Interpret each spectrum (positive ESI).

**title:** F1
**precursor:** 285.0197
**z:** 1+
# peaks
92.0481, 126 (C6H6N+ (piece *c1ccc(N)cc1))
108.0441, 105 (C6H6NO+ loss of C4H4ClN3OS)
130.0164, 36
156.0108, 1000 (C6H6NO2S+ (piece *S(=O)(=O)c1ccc(N)cc1))
157.0139, 44
158.0074, 37
285.0217, 120 (C10H10ClN4O2S+ precursor)
ID: Best structure, with high confidence: Sulfachloropyridazine, Nc1ccc(S(=O)(=O)Nc2ccc(Cl)nn2)cc1 (C10H9ClN4O2S, [M+H]+). Likely class: Benzene and substituted derivatives. RT 2.9 min.
Candidates for C10H9ClN4O2S [M+H]+, with the chance of each: 90% Sulfachloropyridazine, Nc1ccc(S(=O)(=O)Nc2ccc(Cl)nn2)cc1; 4% Sulfaclozine, Nc1ccc(S(=O)(=O)Nc2cncc(Cl)n2)cc1; 6% none of these

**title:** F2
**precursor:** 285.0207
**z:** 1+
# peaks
65.0379, 43 (C5H5+)
80.0481, 30 (C5H6N+)
92.0486, 800 (C6H6N+ (piece *c1ccc(N)cc1))
93.0521, 51
108.0437, 1000 (C6H6NO+ loss of C4H4ClN3OS)
130.0163, 145 (C4H5ClN3+ (piece *Nc1ccc(Cl)nn1))
132.0124, 35
156.0109, 615 (C6H6NO2S+ (piece *S(=O)(=O)c1ccc(N)cc1))
157.0141, 68
158.0094, 21
ID: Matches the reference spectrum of Sulfachloropyridazine. Formula C10H9ClN4O2S, ion [M+H]+, structure Nc1ccc(S(=O)(=O)Nc2ccc(Cl)nn2)cc1. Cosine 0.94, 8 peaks. RT 2.9 min.

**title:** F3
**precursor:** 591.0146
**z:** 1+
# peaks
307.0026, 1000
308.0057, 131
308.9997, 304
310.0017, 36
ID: Composition C20H18Cl2N8NaO4S2+; not identified further. Likely class: Benzene and substituted derivatives. RT 2.9 min.

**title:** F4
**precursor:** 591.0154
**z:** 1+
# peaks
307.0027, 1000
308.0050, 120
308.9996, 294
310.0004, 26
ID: Composition C20H18Cl2N8NaO4S2+; not identified further. RT 3.0 min.

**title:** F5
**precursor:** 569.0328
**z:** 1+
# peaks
92.0486, 45 (C6H6N+)
108.0432, 73 (C6H6NO+)
156.0112, 1000 (C6H6NO2S+)
157.0141, 61
158.0066, 32
285.0205, 606
286.0220, 59
287.0179, 182
ID: Composition C20H19Cl2N8O4S2+; not identified further. RT 3.0 min.

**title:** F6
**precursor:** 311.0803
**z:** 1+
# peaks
92.0485, 310 (C6H6N+ (piece *c1ccc(N)cc1))
108.0433, 388 (C6H6NO+)
125.0579, 38
127.0513, 22
133.9661, 28
141.0527, 51
154.0606, 98 (C6H8N3O2+ (piece *Nc1cc(OC)nc(OC)n1))
156.0763, 1000 (C6H10N3O2+ (piece *Nc1cc(OC)nc(OC)n1))
157.0154, 26
157.0802, 81
173.0574, 114 (C9H7N3O+•)
218.0219, 95 (C6H8N3O4S+ (piece *S(=O)(=O)Nc1cc(OC)nc(OC)n1))
230.0783, 44
245.1021, 65 (C12H13N4O2+ loss of H2O2S)
311.0814, 103 (C12H15N4O4S+ precursor)
ID: Level 2: Sulfadimethoxine | C12H14N4O4S | [M+H]+ | COc1cc(NS(=O)(=O)c2ccc(N)cc2)nc(OC)n1 No standard was run, so an isomer is possible. RT 3.7 min.

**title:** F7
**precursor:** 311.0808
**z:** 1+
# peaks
92.0486, 305 (C6H6N+ (piece *c1ccc(N)cc1))
93.0527, 27
108.0434, 438 (C6H6NO+)
109.0460, 22
124.0510, 21
125.0578, 34
127.0493, 50 (C5H7N2O2+ loss of C7H8N2O2S)
141.0522, 71
154.0609, 107 (C6H8N3O2+ (piece *Nc1cc(OC)nc(OC)n1))
155.0694, 49 (C8H11O3+ loss of C4H4N4OS)
156.0764, 1000 (C6H10N3O2+ (piece *Nc1cc(OC)nc(OC)n1))
157.0131, 24
157.0788, 63
173.0580, 108
218.0222, 61 (C6H8N3O4S+ (piece *S(=O)(=O)Nc1cc(OC)nc(OC)n1))
230.0793, 45
245.1030, 73 (C12H13N4O2+ loss of H2O2S)
311.0796, 83 (C12H15N4O4S+ precursor)
ID: Sulfadimethoxine, C12H14N4O4S, [M+H]+, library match (level 2). SMILES COc1cc(NS(=O)(=O)c2ccc(N)cc2)nc(OC)n1. Class: Benzenoids > Benzene and substituted derivatives. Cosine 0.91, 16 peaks. RT 3.8 min.

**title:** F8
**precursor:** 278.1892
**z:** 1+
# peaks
84.0798, 70 (C5H10N+ loss of C15H14)
91.0538, 540 (C7H7+ loss of C13H17N)
103.0541, 117 (C8H7+ loss of C12H17N)
105.0697, 541 (C8H9+ loss of C12H15N)
115.0538, 225 (C9H7+ loss of C11H17N)
117.0689, 496 (C9H9+ loss of C11H15N)
127.0071, 34
129.0689, 249 (C10H9+ loss of C10H15N)
134.9411, 47
141.0698, 91 (C11H9+ loss of C9H15N)
149.0230, 34
153.0671, 76
155.0857, 393 (C12H11+ loss of C8H13N)
161.0079, 27
165.0749, 109
179.0838, 487 (C14H11+ loss of C6H13N)
191.0855, 1000 (C15H11+ loss of C5H13N)
203.0853, 506
207.1107, 52
218.1080, 639 (C17H14+•)
233.1315, 747 (C18H17+ loss of C2H7N)
278.1876, 163 (C20H24N+ precursor)
ID: Composition C20H24N+; not identified further. Likely class: Dibenzocycloheptenes. RT 4.6 min.

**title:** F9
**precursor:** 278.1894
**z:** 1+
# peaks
84.9597, 106
91.0534, 416 (C7H7+ loss of C13H17N)
105.0687, 524 (C8H9+ loss of C12H15N)
115.0558, 204
117.0693, 677 (C9H9+ loss of C11H15N)
124.0810, 57
129.0679, 429
133.0998, 45 (C10H13+ loss of C10H11N)
141.0693, 173 (C11H9+ loss of C9H15N)
144.9750, 44
149.0231, 59
155.0858, 314 (C12H11+ loss of C8H13N)
160.9943, 89
162.9734, 210
179.0829, 372
191.0841, 864 (C15H11+ loss of C5H13N)
199.9261, 94
203.0840, 695
205.1012, 649 (C16H13+ loss of C4H11N)
206.1039, 169
218.1092, 1000 (C17H14+•)
233.1324, 339 (C18H17+ loss of C2H7N)
ID: Composition C20H24N+; not identified further. RT 4.7 min.

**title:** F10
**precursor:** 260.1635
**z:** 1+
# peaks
84.9599, 56
97.9938, 34
119.0735, 22
133.0490, 56
143.9938, 36
147.0667, 205 (C9H9NO+•)
161.0453, 29
175.0616, 1000 (C10H9NO2+•)
188.0706, 194 (C11H10NO2+ (piece *CCc1[nH]c2ccccc2c(=O)c1O))
202.0888, 25
260.1641, 920 (C16H22NO2+ precursor)
ID: C16H21NO2, seen as [M+H]+. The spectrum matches 2-heptyl-3-hydroxy-4(1H)-Quinolone, CCCCCCCc1[nH]c2ccccc2c(=O)c1O (MSI level 2). (Quinolines and derivatives). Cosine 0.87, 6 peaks. RT 6.2 min.

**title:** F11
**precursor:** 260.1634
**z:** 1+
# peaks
104.0486, 31 (C7H6N+ loss of C9H16O2)
118.0669, 32
133.0509, 44
147.0668, 156 (C9H9NO+•)
162.0540, 56 (C9H8NO2+ (piece *c1[nH]c2ccccc2c(=O)c1O))
175.0619, 1000 (C10H9NO2+•)
188.0695, 234 (C11H10NO2+ (piece *CCc1[nH]c2ccccc2c(=O)c1O))
260.1646, 985 (C16H22NO2+ precursor)
ID: [M+H]+, C16H21NO2, O=c1c(O)c(CCCCCCC)[nH]c2ccccc12, 2-heptyl-3-hydroxy-4(1H)-Quinolone [level 2]. Belongs to Organoheterocyclic compounds > Quinolines and derivatives. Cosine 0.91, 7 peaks. RT 6.5 min.

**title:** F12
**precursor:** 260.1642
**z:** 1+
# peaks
104.0486, 22 (C7H6N+ loss of C9H16O2)
130.0645, 45 (C9H8N+ loss of C7H14O2)
147.0675, 188 (C9H9NO+•)
175.0621, 928 (C10H9NO2+•)
188.0704, 143 (C11H10NO2+ (piece *CCc1[nH]c2ccccc2c(=O)c1O))
189.0766, 27
260.1643, 1000 (C16H22NO2+ precursor)
ID: [M+H]+ of 2-heptyl-3-hydroxy-4(1H)-Quinolone (C16H21NO2); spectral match. CCCCCCCc1[nH]c2ccccc2c(=O)c1O. Class: Organoheterocyclic compounds / Quinolines and derivatives. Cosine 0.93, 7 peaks. RT 8.7 min.

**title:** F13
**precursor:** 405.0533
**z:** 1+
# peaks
105.0684, 37 (C8H9+)
121.0831, 34
147.1160, 57
160.0345, 32
169.1317, 32
185.0413, 345 (C12H9S+)
207.0308, 33
216.0073, 34
219.0025, 283 (C12H8ClS+ loss of C12H10S)
220.9967, 100
240.9807, 30
250.9729, 120 (C12H8ClS2+ loss of C12H10)
261.0672, 56
262.0788, 50
263.0874, 36 (C18H15S+ loss of C6H3ClS)
296.0391, 118
297.0464, 65
328.0146, 821 (C18H13ClS2+•)
361.3207, 32
391.1988, 50
403.3698, 38
405.0530, 1000 (C24H18ClS2+ precursor)
ID: Ion C24H18ClS2+, likely [M]+ of C24H18ClS2; structure open. Likely class: Thioethers. RT 9.8 min.
Candidates for C24H18ClS2 [M]+, with the chance of each: 15% Clc1ccc(Sc2ccc([S+](c3ccccc3)c3ccccc3)cc2)cc1 (in silico); 6% (4-chlorophenyl)-phenyl-(4-phenylsulfanylphenyl)sulfanium, Clc1ccc([S+](c2ccccc2)c2ccc(Sc3ccccc3)cc2)cc1; 79% none of these

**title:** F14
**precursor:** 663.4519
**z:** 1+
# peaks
383.1395, 95 (C22H24O4P+)
439.2029, 368 (C26H32O4P+)
495.2646, 1000 (C30H40O4P+ loss of C12H24)
496.2683, 306
551.3265, 598 (C34H48O4P+ loss of C8H16)
552.3292, 152
607.3902, 339 (C38H56O4P+ loss of C4H8)
608.3913, 163
663.4529, 142 (C42H64O4P+ precursor)
ID: Tris(2,4-di-tert-butylphenyl)phosphate, C42H63O4P, [M+H]+, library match (level 2). SMILES CC(C)(C)c1ccc(OP(=O)(Oc2ccc(C(C)(C)C)cc2C(C)(C)C)Oc2ccc(C(C)(C)C)cc2C(C)(C)C)c(C(C)(C)C)c1. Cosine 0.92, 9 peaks. RT 11.0 min.

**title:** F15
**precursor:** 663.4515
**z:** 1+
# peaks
327.0775, 21
383.1389, 58 (C22H24O4P+)
439.2037, 344 (C26H32O4P+)
440.2062, 140
495.2656, 1000 (C30H40O4P+ loss of C12H24)
497.2685, 49
551.3282, 666 (C34H48O4P+ loss of C8H16)
553.3314, 72
607.3917, 289 (C38H56O4P+ loss of C4H8)
663.4534, 112 (C42H64O4P+ precursor)
ID: [M+H]+ of Tris(2,4-di-tert-butylphenyl)phosphate (C42H63O4P); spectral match. CC(C)(C)c1ccc(OP(=O)(Oc2ccc(C(C)(C)C)cc2C(C)(C)C)Oc2ccc(C(C)(C)C)cc2C(C)(C)C)c(C(C)(C)C)c1. Compound class: Organic phosphoric acids and derivatives. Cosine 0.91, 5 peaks. RT 11.1 min.

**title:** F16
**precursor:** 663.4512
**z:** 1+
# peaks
363.1703, 21
383.1420, 91
384.1446, 22
439.2025, 336 (C26H32O4P+)
495.2655, 1000 (C30H40O4P+ loss of C12H24)
551.3280, 557 (C34H48O4P+ loss of C8H16)
552.3305, 171
553.3322, 38
607.3907, 292 (C38H56O4P+ loss of C4H8)
622.0193, 23
663.4539, 107 (C42H64O4P+ precursor)
ID: C42H63O4P, seen as [M+H]+. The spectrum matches Tris(2,4-di-tert-butylphenyl)phosphate, CC(C)(C)c1ccc(OP(=O)(Oc2ccc(C(C)(C)C)cc2C(C)(C)C)Oc2ccc(C(C)(C)C)cc2C(C)(C)C)c(C(C)(C)C)c1 (MSI level 2). Compound class: Organic phosphoric acids and derivatives. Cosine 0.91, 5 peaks. RT 11.1 min.

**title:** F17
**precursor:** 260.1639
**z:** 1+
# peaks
84.9592, 122
97.9888, 32
101.9501, 25
115.9797, 26
130.0645, 59 (C9H8N+ loss of C7H14O2)
133.0507, 70
134.9560, 46
136.9518, 25
142.9727, 30
143.9703, 37
146.0592, 179 (C9H8NO+ loss of C7H14O)
158.0594, 60 (C10H8NO+ loss of C6H14O)
160.9917, 29
162.0531, 22 (C9H8NO2+ loss of C7H14)
175.0624, 977 (C10H9NO2+•)
177.0688, 31
188.0706, 139 (C11H10NO2+ loss of C5H12)
189.0766, 97
202.0894, 24
216.1021, 25
260.1633, 1000 (C16H22NO2+ precursor)
ID: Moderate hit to 2-heptyl-3-hydroxy-4(1H)-Quinolone, c1cccc2[nH]c(CCCCCCC)c(O)c(=O)c12; C16H21NO2 as [M+H]+. The formula is firmer than the structure. (Organoheterocyclic compounds > Quinolines and derivatives). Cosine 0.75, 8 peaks. RT 13.0 min.

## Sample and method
Instrument: impact
Preparation in this study: Cultures extracted with 1:1 ethyl acetate/methanol, dried, resuspended in methanol with glycocholic acid, diluted 10-fold. Bruker Maxis II qTOF, Agilent UPLC, Kinetex C18, 9 min water-acetonitrile gradient with 0.1% formic acid, positive mode data-dependent MS/MS.
This injection: run type: standard
Data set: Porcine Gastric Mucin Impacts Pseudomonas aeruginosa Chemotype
Keywords: mucin, porcine gastric mucin, artificial sputum medium, ASM
